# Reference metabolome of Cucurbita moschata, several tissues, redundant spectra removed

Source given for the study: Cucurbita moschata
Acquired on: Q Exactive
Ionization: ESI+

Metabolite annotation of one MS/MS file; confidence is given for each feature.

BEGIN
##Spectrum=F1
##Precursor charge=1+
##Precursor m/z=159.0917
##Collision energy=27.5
    132.0809;100 [C9H10N+ (HCN lost)]
    119.0732;91 [C8H9N+•]
    159.0917;78 [precursor]
    117.0576;32 [C8H7N+•]
    115.0545;32 [C9H7+ (CH4N2 lost)]
    105.0703;27 [C8H9+ (C2H2N2 lost)]
    118.0656;17 [C8H8N+ (C2H3N lost)]
    142.0652;10 [C10H8N+ (NH3 lost)]
    116.9862;8
    98.9759;7
    134.9968;6
    130.0653;5 [C9H8N+ (CH3N lost)]
END
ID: Likely formula C10H10N2 ([M+H]+, ion C10H11N2+). Estimated probability 0.96.

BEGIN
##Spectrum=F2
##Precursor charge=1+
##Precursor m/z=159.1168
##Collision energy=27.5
    159.1168;100 [precursor]
    131.0856;47 [C10H11+ (C2H4 lost)]
    117.0701;25 [C9H9+ (C3H6 lost)]
    144.0934;24 [C11H12+•]
    105.0702;22 [C8H9+ (C4H6 lost)]
    76.9336;16
    91.0547;15 [C7H7+ (C5H8 lost)]
    129.0700;15 [C10H9+ (C2H6 lost)]
    117.9597;12
    135.9700;11
    119.0859;9 [C9H11+ (C3H4 lost)]
    130.0779;7 [C10H10+•]
    94.9439;5
    157.1011;5
    115.0544;4 [C9H7+ (C3H8 lost)]
    116.0629;3
    67.0552;3 [C5H7+ (C7H8 lost)]
    118.9676;3
    141.0181;2
    79.0547;2 [C6H7+ (C6H8 lost)]
    81.0704;2 [C6H9+ (C6H6 lost)]
END
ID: The ion is C12H15+. Estimated probability 0.99.

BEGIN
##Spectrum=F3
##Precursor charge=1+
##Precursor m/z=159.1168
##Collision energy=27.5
    159.1169;100 [precursor]
    131.0857;68 [C10H11+ (C2H4 lost)]
    117.0702;38 [C9H9+ (C3H6 lost)]
    91.0548;25 [C7H7+ (C5H8 lost)]
    129.0701;21 [C10H9+ (C2H6 lost)]
    130.0779;21 [C10H10+•]
    105.0703;17 [C8H9+ (C4H6 lost)]
    144.0934;12 [C11H12+•]
    115.0544;10 [C9H7+ (C3H8 lost)]
    144.0570;7
    116.0626;5
    79.0549;5 [C6H7+ (C6H8 lost)]
    119.0859;4 [C9H11+ (C3H4 lost)]
    67.0550;4 [C5H7+ (C7H8 lost)]
    76.9337;4
    135.9701;4
    81.0706;3 [C6H9+ (C6H6 lost)]
    157.1011;3
    132.0891;3
    141.0182;3
END
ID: The ion is C12H15+. Estimated probability 1.00.

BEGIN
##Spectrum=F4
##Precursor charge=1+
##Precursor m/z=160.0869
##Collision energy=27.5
    91.0547;100 [C7H7+ (C2H3N3 lost)]
END
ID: Likely formula C9H9N3 ([M+H]+, ion C9H10N3+). Estimated probability 0.96.
Candidates, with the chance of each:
1-benzyl-1,2,4-triazole, c1ccc(Cn2cncn2)cc1 as [M+H]+, p=0.19
1-benzyl-2H-triazol-1-ium, c1ccc(C[n+]2ccn[nH]2)cc1 as [M+H]+, p=0.19
other, p=0.62

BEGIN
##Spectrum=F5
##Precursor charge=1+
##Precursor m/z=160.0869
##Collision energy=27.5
    91.0548;100 [C7H7+ (C2H3N3 lost)]
    160.0870;5 [precursor]
END
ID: Likely formula C9H9N3 ([M+H]+, ion C9H10N3+). Estimated probability 0.96.
Candidates, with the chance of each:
1-benzyl-1,2,4-triazole, c1ccc(Cn2cncn2)cc1 as [M+H]+, p=0.19
1-benzyl-2H-triazol-1-ium, c1ccc(C[n+]2ccn[nH]2)cc1 as [M+H]+, p=0.19
other, p=0.62

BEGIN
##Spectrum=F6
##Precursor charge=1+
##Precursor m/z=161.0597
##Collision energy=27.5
    105.0702;100 [C8H9+ (C2O2 lost)]
    133.0648;49 [C9H9O+ (CO lost)]
    115.0544;29 [C9H7+ (CH2O2 lost)]
    103.0546;24 [C8H7+ (C2H2O2 lost)]
    79.0548;20 [C6H7+ (C4H2O2 lost)]
    118.0415;19 [C8H6O+•]
    161.0596;11 [precursor]
    95.0496;6 [C6H7O+ (C4H2O lost)]
    55.0187;5 [C3H3O+]
    131.0491;5 [C9H7O+ (CH2O lost)]
    56.9656;5
    91.0547;4 [C7H7+ (C3H2O2 lost)]
    143.0602;4
    90.0469;4
END
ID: The ion is C10H9O2+. Estimated probability 1.00.
Candidates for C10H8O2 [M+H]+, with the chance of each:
Viburtinal, Cc1cocc2c(C=O)ccc1-2, p=0.09
3-methyl-1-benzofuran-7-carbaldehyde, Cc1coc2c(C=O)cccc12, p=0.04
other, p=0.87

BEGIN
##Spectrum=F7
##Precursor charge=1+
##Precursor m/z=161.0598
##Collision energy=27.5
    161.0597;100 [precursor]
    105.0703;38 [C8H9+ (C2O2 lost)]
    115.0545;16 [C9H7+ (CH2O2 lost)]
    79.0549;15 [C6H7+ (C4H2O2 lost)]
    133.0649;14 [C9H9O+ (CO lost)]
    131.0493;14 [C9H7O+ (CH2O lost)]
    103.0547;13 [C8H7+ (C2H2O2 lost)]
    91.0548;6 [C7H7+ (C3H2O2 lost)]
    95.0497;5 [C6H7O+ (C4H2O lost)]
    55.0187;4 [C3H3O+]
    133.1011;4
    118.0657;4
    119.0858;3
    144.0567;3
    121.0639;2
    143.0856;2
    146.0364;2
    118.0415;2
    134.0705;2
    128.0622;2
    53.0395;2 [C4H5+]
END
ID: The ion is C10H9O2+. Estimated probability 1.00.

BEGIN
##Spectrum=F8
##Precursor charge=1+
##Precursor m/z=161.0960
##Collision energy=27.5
    161.0960;100 [precursor]
    105.0702;40 [C8H9+ (C3H4O lost)]
    146.0726;26 [C10H10O+•]
    133.1012;23 [C10H13+ (CO lost)]
    121.0649;16 [C8H9O+ (C3H4 lost)]
    119.0858;8 [C9H11+ (C2H2O lost)]
    91.0548;8 [C7H7+ (C4H6O lost)]
    143.0854;6 [C11H11+ (H2O lost)]
    128.0621;5 [C10H8+•]
    133.0650;4 [C9H9O+ (C2H4 lost)]
    145.0648;4 [C10H9O+ (CH4 lost)]
    69.0343;4 [C4H5O+ (C7H8 lost)]
    93.0705;4 [C7H9+ (C4H4O lost)]
    79.0549;3 [C6H7+ (C5H6O lost)]
    131.0492;3 [C9H7O+ (C2H6 lost)]
    76.9973;3
    131.0854;2 [C10H11+ (CH2O lost)]
    78.9311;2
    107.0495;2 [C7H7O+ (C4H6 lost)]
    132.9611;2
    115.0544;2 [C9H7+ (C2H6O lost)]
    119.9574;2
END
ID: The ion is C11H13O+. Estimated probability 1.00.
Candidates, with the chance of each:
2,8-dimethyl-3,4-dihydro-2H-chromen-4-ol, Cc1cccc2c1OC(C)CC2O as [M+H-H2O]+, p=0.04
2,6-dimethyl-2H-chromene, Cc1ccc2c(c1)C=CC(C)O2 as [M+H]+, p=0.03
2,7-dimethyl-2H-chromene, Cc1ccc2c(c1)OC(C)C=C2 as [M+H]+, p=0.03
Cc1ccc2c(c1)C(O)C(C)CO2 as [M+H-H2O]+ (in silico), p=0.03
other, p=0.87

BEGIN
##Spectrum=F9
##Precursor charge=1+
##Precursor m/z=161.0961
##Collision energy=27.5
    161.0961;100 [precursor]
    105.0702;42 [C8H9+ (C3H4O lost)]
    146.0726;26 [C10H10O+•]
    133.1012;25 [C10H13+ (CO lost)]
    121.0650;16 [C8H9O+ (C3H4 lost)]
    143.0855;12 [C11H11+ (H2O lost)]
    69.0342;12 [C4H5O+ (C7H8 lost)]
    128.0621;10 [C10H8+•]
    119.0857;9 [C9H11+ (C2H2O lost)]
    91.0548;7 [C7H7+ (C4H6O lost)]
    145.0648;5 [C10H9O+ (CH4 lost)]
    93.0704;4 [C7H9+ (C4H4O lost)]
    133.0651;4 [C9H9O+ (C2H4 lost)]
    131.0492;3 [C9H7O+ (C2H6 lost)]
    107.0495;3 [C7H7O+ (C4H6 lost)]
    117.0703;3 [C9H9+ (C2H4O lost)]
    131.0855;3 [C10H11+ (CH2O lost)]
    79.0547;2 [C6H7+ (C5H6O lost)]
    78.9313;2
    115.0542;2 [C9H7+ (C2H6O lost)]
    137.9677;2
    159.0806;2
END
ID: The ion is C11H13O+. Estimated probability 1.00.
Candidates, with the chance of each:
2,8-dimethyl-3,4-dihydro-2H-chromen-4-ol, Cc1cccc2c1OC(C)CC2O as [M+H-H2O]+, p=0.04
2,6-dimethyl-2H-chromene, Cc1ccc2c(c1)C=CC(C)O2 as [M+H]+, p=0.03
2,7-dimethyl-2H-chromene, Cc1ccc2c(c1)OC(C)C=C2 as [M+H]+, p=0.03
Cc1ccc2c(c1)C(O)C(C)CO2 as [M+H-H2O]+ (in silico), p=0.03
other, p=0.87

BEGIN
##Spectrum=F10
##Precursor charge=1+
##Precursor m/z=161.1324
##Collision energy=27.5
    119.0858;100 [C9H11+ (C3H6 lost)]
    105.0703;87 [C8H9+ (C4H8 lost)]
    161.1326;68 [precursor]
    91.0548;58 [C7H7+ (C5H10 lost)]
    133.1013;57 [C10H13+ (C2H4 lost)]
    81.0706;27 [C6H9+ (C6H8 lost)]
    79.0550;22 [C6H7+ (C6H10 lost)]
    93.0704;18 [C7H9+ (C5H8 lost)]
    67.0550;16 [C5H7+ (C7H10 lost)]
    117.0703;10 [C9H9+ (C3H8 lost)]
    95.0862;10 [C7H11+ (C5H6 lost)]
    133.0651;9
    118.0657;7
    69.0706;6 [C5H9+ (C7H8 lost)]
    55.0551;5 [C4H7+]
    131.0857;5 [C10H11+ (C2H6 lost)]
    107.0859;5 [C8H11+ (C4H6 lost)]
END
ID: The ion is C12H17+. Estimated probability 0.99.

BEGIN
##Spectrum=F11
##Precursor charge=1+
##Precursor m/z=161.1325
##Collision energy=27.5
    119.0856;100 [C9H11+ (C3H6 lost)]
    105.0702;87 [C8H9+ (C4H8 lost)]
    161.1323;83 [precursor]
    133.1012;62 [C10H13+ (C2H4 lost)]
    91.0547;58 [C7H7+ (C5H10 lost)]
    81.0705;25 [C6H9+ (C6H8 lost)]
    79.0548;21 [C6H7+ (C6H10 lost)]
    93.0703;18 [C7H9+ (C5H8 lost)]
    67.0550;17 [C5H7+ (C7H10 lost)]
    95.0860;10 [C7H11+ (C5H6 lost)]
    117.0701;9 [C9H9+ (C3H8 lost)]
    69.0706;7 [C5H9+ (C7H8 lost)]
    55.0550;6 [C4H7+]
    131.0854;5 [C10H11+ (C2H6 lost)]
    107.0857;5 [C8H11+ (C4H6 lost)]
END
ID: The ion is C12H17+. Estimated probability 0.99.

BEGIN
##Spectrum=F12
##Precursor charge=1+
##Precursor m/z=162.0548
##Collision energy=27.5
    162.0549;100 [precursor]
    134.0601;91 [C8H8NO+ (CO lost)]
    106.0656;25 [C7H8N+ (C2O2 lost)]
    144.0444;20 [C9H6NO+ (H2O lost)]
    116.0498;16 [C8H6N+ (CH2O2 lost)]
    79.0549;10 [C6H7+ (C3HNO2 lost)]
    107.0495;9 [C7H7O+ (C2HNO lost)]
    89.0391;7 [C7H5+ (C2H3NO2 lost)]
    135.0444;6 [C8H7O2+ (HCN lost)]
    65.0394;4 [C5H5+ (C4H3NO2 lost)]
END
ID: Likely formula C9H7NO2 ([M+H]+, ion C9H8NO2+). Class: Quinolines and derivatives. Estimated probability 0.89.
Candidates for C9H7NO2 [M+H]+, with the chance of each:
Quinoline-4,8-diol, Oc1ccnc2c(O)cccc12, p=0.06
quinoline-2,6-diol, Oc1ccc2nc(O)ccc2c1, p=0.05
1,5-isoquinolinediol, O=c1[nH]ccc2c(O)cccc12, p=0.04
4,6-Dihydroxyquinoline, O=c1cc[nH]c2ccc(O)cc12, p=0.04
other, p=0.81

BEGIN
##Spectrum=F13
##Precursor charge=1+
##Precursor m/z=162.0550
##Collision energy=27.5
    162.0550;100 [precursor]
    134.0602;87 [C8H8NO+ (CO lost)]
    106.0656;26 [C7H8N+ (C2O2 lost)]
    144.0445;21 [C9H6NO+ (H2O lost)]
    58.9959;18
    116.0498;17 [C8H6N+ (CH2O2 lost)]
    116.0168;12
    79.0550;11 [C6H7+ (C3HNO2 lost)]
    107.0496;8 [C7H7O+ (C2HNO lost)]
    86.9906;8
    135.0444;6 [C8H7O2+ (HCN lost)]
    95.0497;5 [C6H7O+ (C3HNO lost)]
    133.0285;4 [C8H5O2+ (CH3N lost)]
    89.0392;4 [C7H5+ (C2H3NO2 lost)]
    111.0444;4
END
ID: Likely formula C9H7NO2 ([M+H]+, ion C9H8NO2+). Estimated probability 0.91.

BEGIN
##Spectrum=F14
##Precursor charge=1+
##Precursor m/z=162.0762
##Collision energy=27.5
    84.0451;100 [C4H6NO+ (C2H6O3 lost)]
    98.0606;67 [C5H8NO+ (CH2O2 + H2O lost)]
    157.0347;54
    116.0710;44 [C5H10NO2+ (CH2O2 lost)]
    85.0291;27 [C4H5O2+ (C2H7NO2 lost)]
    56.0504;24 [C3H6N+]
    131.0191;22
    119.0193;20
    69.0343;17 [C4H5O+ (C2H7NO3 lost)]
    61.0293;13 [C2H5O2+]
    120.0199;13
    97.0288;13 [C5H5O2+ (CH7NO2 lost)]
    144.0656;13 [C6H10NO3+ (H2O lost)]
    70.0659;12 [C4H8N+ (C2H4O4 lost)]
    130.0500;11 [C5H8NO3+ (CH4O lost)]
    55.0188;11 [C3H3O+]
    57.0344;10 [C3H5O+]
    73.0292;9 [C3H5O2+ (C3H7NO2 lost)]
    162.0771;9 [precursor]
    135.0443;8
    102.0241;8
    72.0453;8 [C3H6NO+ (C3H6O3 lost)]
END
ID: Likely formula C6H11NO4 ([M+H]+, ion C6H12NO4+). Estimated probability 1.00.
Candidates, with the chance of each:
Aminoadipate, NC(CCCC(=O)O)C(=O)O as [M+H]+, p=0.17
Glutamic acid gamma methyl ester, COC(=O)CCC(N)C(=O)O as [M+H]+, p=0.04
Glucosamine, NC1C(O)OC(CO)C(O)C1O as [M+H-H2O]+, p=0.04
other, p=0.75

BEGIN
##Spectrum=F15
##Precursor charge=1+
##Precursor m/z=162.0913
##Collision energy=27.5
    162.0912;100 [precursor]
    145.0648;83 [C10H9O+ (NH3 lost)]
    117.0703;41 [C9H9+ (CH3NO lost)]
    84.0451;37 [C4H6NO+ (C6H6 lost)]
    103.0547;36 [C8H7+ (C2H5NO lost)]
    107.0495;34 [C7H7O+ (C3H5N lost)]
    135.0443;29
    91.0548;29 [C7H7+ (C3H5NO lost)]
    131.0492;29 [C9H7O+ (CH5N lost)]
    58.9959;21
    95.0496;21 [C6H7O+ (C4H5N lost)]
    79.0549;19 [C6H7+ (C4H5NO lost)]
    134.0599;19 [C8H8NO+ (C2H4 lost)]
    144.0807;19 [C10H10N+ (H2O lost)]
    133.0285;18
    115.0544;16 [C9H7+ (CH5NO lost)]
    116.0167;15
    121.0652;14 [C8H9O+ (C2H3N lost)]
    133.0520;13 [C8H7NO+•]
    93.0704;13 [C7H9+ (C3H3NO lost)]
    106.0653;12 [C7H8N+ (C3H4O lost)]
    147.0678;12
END
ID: The ion is C10H12NO+. Estimated probability 0.97.

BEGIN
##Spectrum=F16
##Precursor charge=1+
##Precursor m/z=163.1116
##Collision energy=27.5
    163.1116;100 [precursor]
    148.0882;13 [C10H12O+•]
    107.0859;8 [C8H11+ (C3H4O lost)]
    79.0549;7 [C6H7+ (C5H8O lost)]
    145.1011;7 [C11H13+ (H2O lost)]
    107.0495;6 [C7H7O+ (C4H8 lost)]
    93.0704;6 [C7H9+ (C4H6O lost)]
    121.1013;5 [C9H13+ (C2H2O lost)]
    117.0701;4 [C9H9+ (C2H6O lost)]
    135.1167;3 [C10H15+ (CO lost)]
    91.0547;3 [C7H7+ (C4H8O lost)]
    147.0803;3 [C10H11O+ (CH4 lost)]
    105.0702;3 [C8H9+ (C3H6O lost)]
    135.0804;3 [C9H11O+ (C2H4 lost)]
    69.0707;3 [C5H9+ (C6H6O lost)]
    133.0649;3 [C9H9O+ (C2H6 lost)]
    135.0443;2
    119.0857;2 [C9H11+ (C2H4O lost)]
    103.0546;2 [C8H7+ (C3H8O lost)]
    95.0496;2 [C6H7O+ (C5H8 lost)]
    131.0489;2
    121.0649;2 [C8H9O+ (C3H6 lost)]
END
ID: The ion is C11H15O+. Estimated probability 1.00.

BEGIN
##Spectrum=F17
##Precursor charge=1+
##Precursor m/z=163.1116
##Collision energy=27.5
    163.1117;100 [precursor]
    93.0704;93 [C7H9+ (C4H6O lost)]
    79.0549;87 [C6H7+ (C5H8O lost)]
    107.0859;69 [C8H11+ (C3H4O lost)]
    145.1012;64 [C11H13+ (H2O lost)]
    95.0496;60 [C6H7O+ (C5H8 lost)]
    91.0548;50 [C7H7+ (C4H8O lost)]
    117.0701;47 [C9H9+ (C2H6O lost)]
    133.0284;45
    105.0703;43 [C8H9+ (C3H6O lost)]
    135.0442;43
    81.0705;36 [C6H9+ (C5H6O lost)]
    107.0494;34 [C7H7O+ (C4H8 lost)]
    135.1168;34 [C10H15+ (CO lost)]
    67.0550;28 [C5H7+ (C6H8O lost)]
    95.0860;28 [C7H11+ (C4H4O lost)]
    119.0859;27 [C9H11+ (C2H4O lost)]
    55.0187;26 [C3H3O+]
    121.0650;22 [C8H9O+ (C3H6 lost)]
    121.1013;22 [C9H13+ (C2H2O lost)]
    130.0777;18 [C10H10+•]
    53.0395;16 [C4H5+]
END
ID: The ion is C11H15O+. Estimated probability 1.00.

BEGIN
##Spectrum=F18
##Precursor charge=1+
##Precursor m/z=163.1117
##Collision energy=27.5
    163.1116;100 [precursor]
    93.0703;89 [C7H9+ (C4H6O lost)]
    79.0548;72 [C6H7+ (C5H8O lost)]
    145.1011;69 [C11H13+ (H2O lost)]
    107.0858;65 [C8H11+ (C3H4O lost)]
    117.0701;52 [C9H9+ (C2H6O lost)]
    105.0702;49 [C8H9+ (C3H6O lost)]
    91.0547;48 [C7H7+ (C4H8O lost)]
    107.0495;41 [C7H7O+ (C4H8 lost)]
    135.1168;34 [C10H15+ (CO lost)]
    81.0705;32 [C6H9+ (C5H6O lost)]
    121.0649;32 [C8H9O+ (C3H6 lost)]
    67.0550;30 [C5H7+ (C6H8O lost)]
    55.0187;29 [C3H3O+]
    95.0496;28 [C6H7O+ (C5H8 lost)]
    119.0857;27 [C9H11+ (C2H4O lost)]
    95.0860;27 [C7H11+ (C4H4O lost)]
    121.1013;18 [C9H13+ (C2H2O lost)]
    130.0777;17 [C10H10+•]
    69.0706;16 [C5H9+ (C6H6O lost)]
    55.0550;14 [C4H7+]
    135.0805;14 [C9H11O+ (C2H4 lost)]
END
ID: Level 3: related to the [M+H-2H2O]+ ion of Dihydrojasmonic Acid, CCCCCC1C(=O)CCC1CC(=O)O, with -CH2 (-14.0157 Da). That gives C11H15O+. Treat the relationship as a lead only.

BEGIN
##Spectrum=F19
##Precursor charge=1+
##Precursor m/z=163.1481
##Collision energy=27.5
    79.0549;100 [C6H7+ (C6H12 lost)]
    93.0704;81 [C7H9+ (C5H10 lost)]
    121.1014;77 [C9H13+ (C3H6 lost)]
    107.0860;59 [C8H11+ (C4H8 lost)]
    133.0285;50
    135.0442;50
    81.0706;48 [C6H9+ (C6H10 lost)]
    95.0861;47 [C7H11+ (C5H8 lost)]
    95.0497;44
    67.0550;42 [C5H7+ (C7H12 lost)]
    163.1482;39 [precursor]
    91.0548;26 [C7H7+ (C5H12 lost)]
    53.0394;16 [C4H5+]
    69.0707;14 [C5H9+ (C7H10 lost)]
    105.0339;12
    135.1169;12 [C10H15+ (C2H4 lost)]
    55.0552;11 [C4H7+]
    107.0497;9
    92.0263;9
    119.0859;8 [C9H11+ (C3H8 lost)]
    83.0861;7 [C6H11+ (C6H8 lost)]
    145.1011;7
END
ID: The ion is C12H19+. Estimated probability 1.00.

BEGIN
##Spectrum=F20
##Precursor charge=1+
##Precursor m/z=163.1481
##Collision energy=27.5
    79.0549;100 [C6H7+ (C6H12 lost)]
    93.0704;83 [C7H9+ (C5H10 lost)]
    121.1014;71 [C9H13+ (C3H6 lost)]
    107.0859;62 [C8H11+ (C4H8 lost)]
    81.0706;48 [C6H9+ (C6H10 lost)]
    133.0285;48
    135.0442;46
    95.0861;42 [C7H11+ (C5H8 lost)]
    95.0497;41
    67.0551;39 [C5H7+ (C7H12 lost)]
    163.1482;39 [precursor]
    91.0548;29 [C7H7+ (C5H12 lost)]
    53.0395;18 [C4H5+]
    69.0707;15 [C5H9+ (C7H10 lost)]
    55.0551;13 [C4H7+]
    135.1170;12 [C10H15+ (C2H4 lost)]
    105.0340;11
    119.0858;10 [C9H11+ (C3H8 lost)]
    107.0495;9
    92.0262;8
    145.1012;8
    117.0701;7
END
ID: The ion is C12H19+. Estimated probability 1.00.

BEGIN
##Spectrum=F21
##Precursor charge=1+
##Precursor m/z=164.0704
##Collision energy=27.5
    136.0757;100 [C8H10NO+ (CO lost)]
    164.0705;15 [precursor]
    91.0547;10 [C7H7+ (C2H3NO2 lost)]
    93.0704;6 [C7H9+ (C2HNO2 lost)]
    95.0496;6 [C6H7O+ (C3H3NO lost)]
    119.0192;4
    147.0439;4 [C9H7O2+ (NH3 lost)]
    108.0813;4 [C7H10N+ (C2O2 lost)]
END
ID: The ion is C9H10NO2+. Estimated probability 1.00.

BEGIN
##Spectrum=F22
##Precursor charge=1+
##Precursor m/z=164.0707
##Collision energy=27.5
    146.0601;100 [C9H8NO+ (H2O lost)]
    78.9528;37
    158.9632;32
    164.0705;28 [precursor]
    91.0548;25 [C7H7+ (C2H3NO2 lost)]
    63.9295;23
    119.9789;22
    118.0655;20 [C8H8N+ (CH2O2 lost)]
    122.9422;16
    103.0547;15 [C8H7+ (CH3NO2 lost)]
    147.0442;15 [C9H7O2+ (NH3 lost)]
    119.0192;12
    140.9525;12
    119.0495;11 [C8H7O+ (CH3NO lost)]
    117.0577;11 [C8H7N+•]
    120.0812;8 [C8H10N+ (CO2 lost)]
    96.9631;8
    137.0297;7
    119.0736;7
    142.0350;6
    81.9399;5
    95.0497;5 [C6H7O+ (C3H3NO lost)]
END
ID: The ion is C9H10NO2+. Estimated probability 0.99.

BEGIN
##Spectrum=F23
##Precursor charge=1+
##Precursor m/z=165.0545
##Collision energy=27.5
    147.0439;100 [C9H7O2+ (H2O lost)]
    119.0493;51 [C8H7O+ (CH2O2 lost)]
    91.0547;24 [C7H7+ (C2H2O3 lost)]
    119.0192;7
END
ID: Neutral formula C9H8O3 ([M+H]+); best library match p-coumaric acid, SMILES c1cc(O)ccc1C=CC(=O)O. The isomer 3-hydroxycinnamic acid (O=C(O)C=Cc1cccc(O)c1) fits about as well.

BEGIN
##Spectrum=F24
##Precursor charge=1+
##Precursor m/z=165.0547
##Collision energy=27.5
    147.0439;100 [C9H7O2+ (H2O lost)]
    119.0493;54 [C8H7O+ (CH2O2 lost)]
    91.0547;29 [C7H7+ (C2H2O3 lost)]
    119.0191;16
    142.0348;9
    137.0295;8
END
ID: Level 2: p-coumaric acid | C9H8O3 | [M+H]+ | O=C(O)C=Cc1ccc(O)cc1 Alternative with the same formula: 3-hydroxycinnamic acid (O=C(O)C=Cc1cccc(O)c1). (Phenylpropanoids and polyketides / Cinnamic acids and derivatives)

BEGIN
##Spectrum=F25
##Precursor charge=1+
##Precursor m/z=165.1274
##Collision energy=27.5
    147.1168;100 [C11H15+ (H2O lost)]
    165.1275;88 [precursor]
    81.0705;83 [C6H9+ (C5H8O lost)]
    105.0703;82 [C8H9+ (C3H8O lost)]
    119.0857;60 [C9H11+ (C2H6O lost)]
    121.1014;60 [C9H13+ (C2H4O lost)]
    91.0548;52 [C7H7+ (C4H10O lost)]
    67.0550;50 [C5H7+ (C6H10O lost)]
    93.0704;44 [C7H9+ (C4H8O lost)]
    79.0549;41 [C6H7+ (C5H10O lost)]
    119.0191;39
    95.0860;26 [C7H11+ (C4H6O lost)]
    107.0859;25 [C8H11+ (C3H6O lost)]
    142.0349;20
    137.0296;20
    109.0652;19 [C7H9O+ (C4H8 lost)]
    95.0497;13 [C6H7O+ (C5H10 lost)]
    97.0652;11 [C6H9O+ (C5H8 lost)]
    123.0807;11 [C8H11O+ (C3H6 lost)]
    55.0551;11 [C4H7+]
    83.0498;9 [C5H7O+ (C6H10 lost)]
    123.1170;9 [C9H15+ (C2H2O lost)]
END
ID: The ion is C11H17O+. Class: Organooxygen compounds. Estimated probability 1.00.
